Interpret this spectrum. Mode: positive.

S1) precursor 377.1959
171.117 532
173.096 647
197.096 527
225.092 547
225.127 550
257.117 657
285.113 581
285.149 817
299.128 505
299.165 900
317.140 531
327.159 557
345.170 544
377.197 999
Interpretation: Ion formula C21H29O6+; adduct and structure open. May be an in-source fragment. Estimated probability 1.00. It comes off at 8.4 min.
Assigned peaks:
171.117 = C13H15+
173.096 = C12H13O+
197.096 = C14H13O+ (loss of C7H16O5)
225.127 = C16H17O+ (loss of C5H12O5)
285.149 = C18H21O3+ (loss of C3H8O3)
299.128 = C18H19O4+ (loss of C3H10O2)
299.165 = C19H23O3+ (loss of C2H6O3)
317.140 = C18H21O5+ (loss of C3H8O)
327.159 = C20H23O4+ (loss of CH6O2)
345.170 = C20H25O5+ (loss of CH4O)
377.197 = C21H29O6+ precursor

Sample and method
Source given for the study: environmental samples
Mass spectrometer: Q Exactive
Preparation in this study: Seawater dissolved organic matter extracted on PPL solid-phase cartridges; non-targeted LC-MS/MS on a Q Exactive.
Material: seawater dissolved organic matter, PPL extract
Extract: PPL solid-phase extraction
Setting: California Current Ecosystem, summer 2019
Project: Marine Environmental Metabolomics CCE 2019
